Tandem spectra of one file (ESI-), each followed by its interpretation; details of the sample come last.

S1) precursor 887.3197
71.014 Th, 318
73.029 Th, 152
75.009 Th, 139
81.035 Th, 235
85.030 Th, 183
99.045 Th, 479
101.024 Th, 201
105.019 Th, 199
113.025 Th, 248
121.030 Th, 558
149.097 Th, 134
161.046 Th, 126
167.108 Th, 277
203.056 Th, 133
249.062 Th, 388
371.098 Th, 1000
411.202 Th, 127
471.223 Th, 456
Composition C40H55O22-; not identified further. Estimated probability 0.90. CE 27.5.
Annotated peaks: 71.014: C3H3O2-; 73.029: C3H5O2-; 75.009: C2H3O3-; 81.035: C5H5O-; 85.030: C4H5O2-; 99.045: C5H7O2-; 101.024: C4H5O3-; 105.019: C3H5O4-; 113.025: C5H5O3-; 121.030: C7H5O2-; 149.097: C10H13O-; 161.046: C6H9O5-; 167.108: C10H15O2-; 203.056: C8H11O6-; 249.062: C9H13O8-; 371.098: C16H19O10-; 411.202: C21H31O8-; 471.223: C23H35O10-

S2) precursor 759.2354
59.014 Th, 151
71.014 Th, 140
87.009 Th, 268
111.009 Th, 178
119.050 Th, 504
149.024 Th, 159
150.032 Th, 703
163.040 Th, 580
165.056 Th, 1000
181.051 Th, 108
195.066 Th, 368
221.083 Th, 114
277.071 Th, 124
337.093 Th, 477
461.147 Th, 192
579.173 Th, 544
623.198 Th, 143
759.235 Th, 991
Composition C33H43O20-; not identified further. Estimated probability 0.98. CE 27.5.
Annotated peaks: 59.014: C2H3O2-; 71.014: C3H3O2-; 87.009: C3H3O3-; 111.009: C5H3O3-; 119.050: C8H7O-; 149.024: C8H5O3-; 150.032: C8H6O3-•; 163.040: C9H7O3-; 165.056: C9H9O3-; 181.051: C9H9O4-; 195.066: C10H11O4-; 221.083: C12H13O4-; 337.093: C16H17O8-; 461.147: C23H25O10-; 579.173: C27H31O14-; 623.198: C29H35O15-; 759.235: C33H43O20- (precursor)

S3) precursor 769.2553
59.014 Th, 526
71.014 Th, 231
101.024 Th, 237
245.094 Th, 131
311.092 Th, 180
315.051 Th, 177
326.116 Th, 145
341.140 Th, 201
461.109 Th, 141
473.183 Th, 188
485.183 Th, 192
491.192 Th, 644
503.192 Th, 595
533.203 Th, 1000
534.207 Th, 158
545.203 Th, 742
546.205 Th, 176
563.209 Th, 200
C35H45O19-; most likely C35H46O19 as [M-H]-. No structure assigned. Estimated probability 0.95. CE 27.5.
Annotated peaks: 59.014: C2H3O2-; 71.014: C3H3O2-; 101.024: C4H5O3-; 315.051: C16H11O7-; 326.116: C19H18O5-•; 341.140: C20H21O5-; 461.109: C22H21O11-; 473.183: C25H29O9-; 485.183: C26H29O9-; 491.192: C25H31O10-; 533.203: C27H33O11-; 545.203: C28H33O11-

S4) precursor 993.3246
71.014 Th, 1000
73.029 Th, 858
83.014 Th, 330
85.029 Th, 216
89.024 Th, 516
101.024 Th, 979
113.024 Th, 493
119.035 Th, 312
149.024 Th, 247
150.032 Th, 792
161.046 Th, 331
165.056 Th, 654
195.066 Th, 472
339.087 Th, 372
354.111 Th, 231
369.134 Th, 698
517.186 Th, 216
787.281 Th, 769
Composition C46H57O24-; not identified further. Estimated probability 0.95. CE 27.5.
Annotated peaks: 71.014: C3H3O2-; 73.029: C3H5O2-; 83.014: C4H3O2-; 85.029: C4H5O2-; 89.024: C3H5O3-; 101.024: C4H5O3-; 113.024: C5H5O3-; 119.035: C4H7O4-; 149.024: C8H5O3-; 150.032: C8H6O3-•; 161.046: C6H9O5-; 165.056: C9H9O3-; 195.066: C10H11O4-; 354.111: C20H18O6-•; 787.281: C39H47O17-

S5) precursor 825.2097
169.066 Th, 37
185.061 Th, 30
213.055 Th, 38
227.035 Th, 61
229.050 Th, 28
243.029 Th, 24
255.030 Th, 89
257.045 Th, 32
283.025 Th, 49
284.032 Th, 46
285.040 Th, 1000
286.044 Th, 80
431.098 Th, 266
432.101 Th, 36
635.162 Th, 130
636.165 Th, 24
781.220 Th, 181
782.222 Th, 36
C36H41O22-; most likely C36H42O22 as [M-H]-. No structure assigned. Likely class: Flavonoids. Estimated probability 0.85. CE 27.5.
Annotated peaks: 227.035: C13H7O4-; 285.040: C15H9O6-; 635.162: C29H31O16-; 781.220: C35H41O20- (loss of CO2)

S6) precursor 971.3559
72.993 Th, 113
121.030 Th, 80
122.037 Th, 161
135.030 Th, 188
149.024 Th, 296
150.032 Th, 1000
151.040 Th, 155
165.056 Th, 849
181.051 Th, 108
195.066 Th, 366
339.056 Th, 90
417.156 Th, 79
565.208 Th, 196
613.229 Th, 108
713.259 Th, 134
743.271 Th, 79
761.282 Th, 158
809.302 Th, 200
C48H59O21-; most likely C48H60O21 as [M-H]-. No structure assigned. Estimated probability 0.97. CE 27.5.
Annotated peaks: 72.993: C2HO3-; 121.030: C7H5O2-; 122.037: C7H6O2-•; 135.030: C4H7O5-; 149.024: C8H5O3-; 150.032: C8H6O3-•; 151.040: C8H7O3-; 165.056: C9H9O3-; 181.051: C9H9O4-; 195.066: C10H11O4-; 417.156: C22H25O8-; 565.208: C31H33O10-; 613.229: C32H37O12-; 743.271: C41H43O13-; 761.282: C41H45O14-; 809.302: C42H49O16-

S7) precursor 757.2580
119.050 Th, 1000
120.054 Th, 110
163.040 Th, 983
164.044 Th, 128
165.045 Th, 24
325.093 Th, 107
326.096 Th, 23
Composition C34H45O19-; not identified further. Estimated probability 0.99. CE 27.5.
Annotated peaks: 119.050: C8H7O-; 163.040: C9H7O3-; 325.093: C15H17O8-

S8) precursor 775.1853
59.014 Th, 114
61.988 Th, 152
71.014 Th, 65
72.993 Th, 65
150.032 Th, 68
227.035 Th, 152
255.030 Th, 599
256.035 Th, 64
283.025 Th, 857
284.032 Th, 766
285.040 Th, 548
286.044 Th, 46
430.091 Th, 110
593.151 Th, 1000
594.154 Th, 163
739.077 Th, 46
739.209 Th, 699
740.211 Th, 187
Composition C33H40ClO19-; not identified further. Estimated probability 1.00. CE 27.5.
Annotated peaks: 59.014: C2H3O2-; 71.014: C3H3O2-; 72.993: C2HO3-; 227.035: C13H7O4-; 285.040: C9H14ClO8-; 739.209: C33H39O19- (loss of HCl)

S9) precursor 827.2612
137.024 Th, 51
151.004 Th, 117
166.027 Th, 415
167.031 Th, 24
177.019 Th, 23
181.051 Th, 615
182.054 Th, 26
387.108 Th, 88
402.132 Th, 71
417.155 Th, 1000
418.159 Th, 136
C37H47O21-; most likely C37H48O21 as [M-H]-. No structure assigned. Estimated probability 0.97. CE 27.5.
Annotated peaks: 137.024: C7H5O3-; 166.027: C8H6O4-•; 181.051: C9H9O4-; 417.155: C22H25O8-
Structure candidates for C37H48O21 [M-H]-, most likely first: COc1cc(C2OCC3C(c4cc(OC)c(OC5OC(COC(=O)CC(=O)O)C(O)C(O)C5O)c(OC)c4)OCC23)cc(OC)c1OC1OC(CO)C(O)C(O)C1O (in silico) (0.15); something else (0.85)

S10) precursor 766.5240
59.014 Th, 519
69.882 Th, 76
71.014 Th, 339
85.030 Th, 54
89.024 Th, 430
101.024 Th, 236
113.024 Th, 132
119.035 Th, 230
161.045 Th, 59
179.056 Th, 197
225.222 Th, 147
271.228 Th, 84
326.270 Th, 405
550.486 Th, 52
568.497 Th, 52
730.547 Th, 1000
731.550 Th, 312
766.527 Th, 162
C40H77ClNO10-; most likely C40H77NO10 as [M+Cl]-. No structure assigned. Estimated probability 0.93. CE 27.5.
Annotated peaks: 59.014: C2H3O2-; 71.014: C3H3O2-; 85.030: C4H5O2-; 89.024: C3H5O3-; 101.024: C4H5O3-; 113.024: C5H5O3-; 119.035: C4H7O4-; 161.045: C6H9O5-; 179.056: C6H11O6-; 225.222: C15H29O-; 271.228: C16H31O3-; 326.270: C19H36NO3-; 550.486: C34H64NO4-; 568.497: C34H66NO5-; 730.547: C40H76NO10- (loss of HCl); 766.527: C40H77ClNO10- (precursor)

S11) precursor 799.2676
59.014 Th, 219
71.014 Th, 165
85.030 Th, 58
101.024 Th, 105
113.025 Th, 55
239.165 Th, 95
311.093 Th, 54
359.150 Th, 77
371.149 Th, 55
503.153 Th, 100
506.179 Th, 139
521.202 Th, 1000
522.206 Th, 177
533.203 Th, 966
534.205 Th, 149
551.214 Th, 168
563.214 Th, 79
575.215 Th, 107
C36H47O20-; most likely C36H48O20 as [M-H]-. No structure assigned. Estimated probability 0.94. CE 27.5.
Annotated peaks: 59.014: C2H3O2-; 71.014: C3H3O2-; 85.030: C4H5O2-; 101.024: C4H5O3-; 113.025: C5H5O3-; 239.165: C14H23O3-; 311.093: C18H15O5-; 359.150: C20H23O6-; 506.179: C25H30O11-•; 521.202: C26H33O11-; 533.203: C27H33O11-; 551.214: C27H35O12-; 563.214: C28H35O12-; 575.215: C29H35O12-

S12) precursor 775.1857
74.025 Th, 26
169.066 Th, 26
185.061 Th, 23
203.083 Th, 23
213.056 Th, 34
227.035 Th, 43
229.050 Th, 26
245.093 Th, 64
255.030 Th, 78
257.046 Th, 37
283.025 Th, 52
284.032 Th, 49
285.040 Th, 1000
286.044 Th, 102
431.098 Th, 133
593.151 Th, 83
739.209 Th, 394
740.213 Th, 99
[M+Cl]- of C33H40O19: Kaempferol-3-O-robinoside-7-O-rhamnoside, CC1OC(OCC2OC(Oc3c(-c4ccc(O)cc4)oc4cc(OC5OC(C)C(O)C(O)C5O)cc(O)c4c3=O)C(O)C(O)C2O)C(O)C(O)C1O, or an isomer much like it. Estimated probability 0.91. CE 27.5.
Annotated peaks: 227.035: C13H7O4-; 285.040: C15H9O6-; 739.209: C33H39O19- (loss of HCl)
Structure candidates for C33H40O19 [M+Cl]-, most likely first: CC1OC(Oc2cc(O)c3c(=O)c(OC4OC(C)C(OC5OC(CO)C(O)C(O)C5O)C(O)C4O)c(-c4ccc(O)cc4)oc3c2)C(O)C(O)C1O (0.10); Kaempferol-3-O-robinoside-7-O-rhamnoside, CC1OC(OCC2OC(Oc3c(-c4ccc(O)cc4)oc4cc(OC5OC(C)C(O)C(O)C5O)cc(O)c4c3=O)C(O)C(O)C2O)C(O)C(O)C1O (0.08); something else (0.82)

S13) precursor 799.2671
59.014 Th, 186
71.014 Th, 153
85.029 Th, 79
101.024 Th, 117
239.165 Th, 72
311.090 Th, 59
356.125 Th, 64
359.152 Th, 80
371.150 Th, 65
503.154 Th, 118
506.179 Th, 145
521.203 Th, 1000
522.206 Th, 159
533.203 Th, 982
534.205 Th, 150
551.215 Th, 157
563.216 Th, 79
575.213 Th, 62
C36H47O20-; most likely C36H48O20 as [M-H]-. No structure assigned. Estimated probability 0.94. CE 27.5.
Annotated peaks: 59.014: C2H3O2-; 71.014: C3H3O2-; 85.029: C4H5O2-; 101.024: C4H5O3-; 239.165: C14H23O3-; 359.152: C20H23O6-; 371.150: C21H23O6-; 506.179: C25H30O11-•; 521.203: C26H33O11-; 533.203: C27H33O11-; 551.215: C27H35O12-; 563.216: C28H35O12-; 575.213: C29H35O12-

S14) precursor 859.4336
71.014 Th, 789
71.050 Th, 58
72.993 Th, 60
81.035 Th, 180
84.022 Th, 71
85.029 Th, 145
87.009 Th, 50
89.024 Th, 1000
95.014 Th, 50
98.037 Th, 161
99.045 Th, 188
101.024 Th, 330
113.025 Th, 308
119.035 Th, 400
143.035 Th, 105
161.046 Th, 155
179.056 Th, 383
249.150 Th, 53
Composition C42H67O18-; not identified further. Estimated probability 0.97. CE 27.5.
Annotated peaks: 71.014: C3H3O2-; 71.050: C4H7O-; 72.993: C2HO3-; 81.035: C5H5O-; 85.029: C4H5O2-; 87.009: C3H3O3-; 89.024: C3H5O3-; 95.014: C5H3O2-; 99.045: C5H7O2-; 101.024: C4H5O3-; 113.025: C5H5O3-; 119.035: C4H7O4-; 143.035: C6H7O4-; 161.046: C6H9O5-; 179.056: C6H11O6-; 249.150: C15H21O3-

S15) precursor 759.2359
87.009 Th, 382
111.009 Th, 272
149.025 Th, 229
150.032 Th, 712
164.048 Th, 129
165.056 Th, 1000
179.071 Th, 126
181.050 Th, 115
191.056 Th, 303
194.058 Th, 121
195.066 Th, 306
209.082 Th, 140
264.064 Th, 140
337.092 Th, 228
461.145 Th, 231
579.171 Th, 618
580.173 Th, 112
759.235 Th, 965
Composition C33H43O20-; not identified further. Estimated probability 0.98. CE 27.5.
Annotated peaks: 87.009: C3H3O3-; 111.009: C5H3O3-; 149.025: C8H5O3-; 150.032: C8H6O3-•; 164.048: C9H8O3-•; 165.056: C9H9O3-; 179.071: C10H11O3-; 181.050: C9H9O4-; 191.056: C7H11O6-; 194.058: C10H10O4-•; 195.066: C10H11O4-; 209.082: C11H13O4-; 264.064: C13H12O6-•; 461.145: C23H25O10-; 759.235: C33H43O20- (precursor)

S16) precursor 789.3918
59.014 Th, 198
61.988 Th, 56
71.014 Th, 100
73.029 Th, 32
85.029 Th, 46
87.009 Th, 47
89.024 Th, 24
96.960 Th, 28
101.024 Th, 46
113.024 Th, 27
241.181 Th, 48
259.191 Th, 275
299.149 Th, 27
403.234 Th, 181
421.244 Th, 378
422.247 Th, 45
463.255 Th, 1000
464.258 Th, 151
Composition C38H61O17-; not identified further. Estimated probability 0.95. CE 27.5.
Annotated peaks: 59.014: C2H3O2-; 71.014: C3H3O2-; 85.029: C4H5O2-; 87.009: C3H3O3-; 101.024: C4H5O3-; 241.181: C14H25O3-; 259.191: C14H27O4-; 403.234: C20H35O8-; 421.244: C20H37O9-; 463.255: C22H39O10-

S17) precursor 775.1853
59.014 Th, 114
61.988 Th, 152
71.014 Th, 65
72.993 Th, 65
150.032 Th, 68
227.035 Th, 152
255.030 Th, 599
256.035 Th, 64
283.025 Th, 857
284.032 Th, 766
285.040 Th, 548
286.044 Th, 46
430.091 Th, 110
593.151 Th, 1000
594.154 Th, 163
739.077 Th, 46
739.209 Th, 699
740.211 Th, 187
Composition C33H40ClO19-; not identified further. Estimated probability 1.00. CE 27.5.
Annotated peaks: 59.014: C2H3O2-; 71.014: C3H3O2-; 72.993: C2HO3-; 227.035: C13H7O4-; 285.040: C9H14ClO8-; 739.209: C33H39O19- (loss of HCl)

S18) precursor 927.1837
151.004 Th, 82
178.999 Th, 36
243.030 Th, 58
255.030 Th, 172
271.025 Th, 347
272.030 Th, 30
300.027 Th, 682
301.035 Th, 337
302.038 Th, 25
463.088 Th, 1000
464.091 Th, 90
Composition C42H39O24-; not identified further. Estimated probability 1.00. CE 27.5.
Annotated peaks: 243.030: C13H7O5-; 300.027: C15H8O7-•; 463.088: C21H19O12-

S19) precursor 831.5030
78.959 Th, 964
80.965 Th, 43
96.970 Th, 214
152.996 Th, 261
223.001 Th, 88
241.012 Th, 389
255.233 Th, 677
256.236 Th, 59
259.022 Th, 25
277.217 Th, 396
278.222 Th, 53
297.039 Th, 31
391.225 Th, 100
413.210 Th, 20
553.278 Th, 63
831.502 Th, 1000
[M-H]- of PI 16:0_18:3, C43H77O13P (rule-based lipid annotation). CE 27.5.
Annotated peaks: 78.959: O3P-; 96.970: H2O4P-; 152.996: C3H6O5P-; 223.001: C6H8O7P-; 241.012: C6H10O8P-; 255.233: C16H31O2-; 277.217: C18H29O2-; 553.278: C25H46O11P-; 831.502: C43H76O13P- (precursor)

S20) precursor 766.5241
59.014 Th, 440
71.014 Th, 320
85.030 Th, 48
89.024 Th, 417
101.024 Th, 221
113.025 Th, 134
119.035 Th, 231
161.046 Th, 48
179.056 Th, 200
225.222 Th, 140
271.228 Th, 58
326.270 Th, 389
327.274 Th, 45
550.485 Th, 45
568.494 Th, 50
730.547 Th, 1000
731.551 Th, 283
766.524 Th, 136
C40H77ClNO10-; most likely C40H77NO10 as [M+Cl]-. No structure assigned. Estimated probability 0.93. CE 27.5.
Annotated peaks: 59.014: C2H3O2-; 71.014: C3H3O2-; 85.030: C4H5O2-; 89.024: C3H5O3-; 101.024: C4H5O3-; 113.025: C5H5O3-; 119.035: C4H7O4-; 161.046: C6H9O5-; 179.056: C6H11O6-; 225.222: C15H29O-; 271.228: C16H31O3-; 550.485: C34H64NO4-; 730.547: C40H76NO10- (loss of HCl); 766.524: C40H77ClNO10- (precursor)

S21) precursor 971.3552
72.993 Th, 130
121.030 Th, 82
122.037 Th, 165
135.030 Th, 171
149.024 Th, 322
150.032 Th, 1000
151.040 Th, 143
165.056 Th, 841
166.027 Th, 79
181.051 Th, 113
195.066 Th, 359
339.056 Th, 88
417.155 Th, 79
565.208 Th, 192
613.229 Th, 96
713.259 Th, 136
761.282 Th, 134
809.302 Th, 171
C48H59O21-; most likely C48H60O21 as [M-H]-. No structure assigned. Estimated probability 0.97. CE 27.5.
Annotated peaks: 72.993: C2HO3-; 121.030: C7H5O2-; 122.037: C7H6O2-•; 135.030: C4H7O5-; 149.024: C8H5O3-; 150.032: C8H6O3-•; 151.040: C8H7O3-; 165.056: C9H9O3-; 181.051: C9H9O4-; 195.066: C10H11O4-; 565.208: C31H33O10-; 613.229: C32H37O12-; 761.282: C41H45O14-; 809.302: C42H49O16-

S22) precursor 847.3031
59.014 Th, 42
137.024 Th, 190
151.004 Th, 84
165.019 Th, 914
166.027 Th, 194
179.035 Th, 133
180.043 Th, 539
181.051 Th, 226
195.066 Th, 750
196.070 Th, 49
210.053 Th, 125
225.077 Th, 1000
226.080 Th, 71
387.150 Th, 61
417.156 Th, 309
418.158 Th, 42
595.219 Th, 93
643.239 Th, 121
C41H51O19-; most likely C41H52O19 as [M-H]-. No structure assigned. Likely class: Lignan glycosides. Estimated probability 0.96. CE 27.5.
Annotated peaks: 59.014: C2H3O2-; 137.024: C7H5O3-; 165.019: C8H5O4-; 166.027: C8H6O4-•; 179.035: C9H7O4-; 180.043: C9H8O4-•; 181.051: C9H9O4-; 195.066: C10H11O4-; 210.053: C10H10O5-•; 225.077: C11H13O5-; 417.156: C22H25O8-; 595.219: C32H35O11-; 643.239: C33H39O13-

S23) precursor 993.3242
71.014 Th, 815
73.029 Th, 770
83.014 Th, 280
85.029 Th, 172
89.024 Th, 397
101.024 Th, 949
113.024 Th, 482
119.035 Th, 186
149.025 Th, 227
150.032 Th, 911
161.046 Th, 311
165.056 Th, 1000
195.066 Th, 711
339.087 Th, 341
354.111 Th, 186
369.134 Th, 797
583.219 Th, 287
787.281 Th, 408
Composition C46H57O24-; not identified further. Estimated probability 0.95. CE 27.5.
Annotated peaks: 71.014: C3H3O2-; 73.029: C3H5O2-; 83.014: C4H3O2-; 85.029: C4H5O2-; 89.024: C3H5O3-; 101.024: C4H5O3-; 113.024: C5H5O3-; 119.035: C4H7O4-; 149.025: C8H5O3-; 150.032: C8H6O3-•; 161.046: C6H9O5-; 165.056: C9H9O3-; 195.066: C10H11O4-; 354.111: C20H18O6-•; 583.219: C31H35O11-

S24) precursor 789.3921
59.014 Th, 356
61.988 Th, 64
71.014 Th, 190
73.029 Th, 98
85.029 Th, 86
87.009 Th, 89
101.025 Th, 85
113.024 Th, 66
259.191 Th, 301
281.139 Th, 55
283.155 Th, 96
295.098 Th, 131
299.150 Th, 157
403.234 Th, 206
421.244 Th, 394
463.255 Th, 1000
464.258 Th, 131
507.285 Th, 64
Composition C38H61O17-; not identified further. Estimated probability 0.95. CE 27.5.
Annotated peaks: 59.014: C2H3O2-; 71.014: C3H3O2-; 73.029: C3H5O2-; 85.029: C4H5O2-; 87.009: C3H3O3-; 101.025: C4H5O3-; 113.024: C5H5O3-; 295.098: C18H15O4-; 403.234: C20H35O8-; 421.244: C20H37O9-; 463.255: C22H39O10-

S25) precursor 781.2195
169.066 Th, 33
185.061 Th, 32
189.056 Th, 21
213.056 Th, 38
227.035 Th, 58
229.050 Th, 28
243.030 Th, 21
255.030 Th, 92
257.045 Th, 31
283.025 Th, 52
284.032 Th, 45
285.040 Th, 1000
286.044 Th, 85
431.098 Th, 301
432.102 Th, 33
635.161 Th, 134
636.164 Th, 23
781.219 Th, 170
C35H41O20-; most likely C35H42O20 as [M-H]-. No structure assigned. Estimated probability 0.99. CE 27.5.
Annotated peaks: 227.035: C13H7O4-; 285.040: C15H9O6-; 431.098: C21H19O10-; 635.161: C29H31O16-; 781.219: C35H41O20- (precursor)
Structure candidates for C35H42O20 [M-H]-, most likely first: CC(=O)OCC1OC(OC2C(C)OC(Oc3c(-c4ccc(O)cc4)oc4cc(OC5OC(C)C(O)C(O)C5O)cc(O)c4c3=O)C(O)C2O)C(O)C(O)C1O (in silico) (0.05); CC(=O)OCC1OC(OC2C(O)C(C)OC(Oc3c(-c4ccc(O)cc4)oc4cc(OC5OC(C)C(O)C(O)C5O)cc(O)c4c3=O)C2O)C(O)C(O)C1O (in silico) (0.05); something else (0.90)

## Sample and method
Study organism: Euonymus alatus
MS platform: Q Exactive
Project: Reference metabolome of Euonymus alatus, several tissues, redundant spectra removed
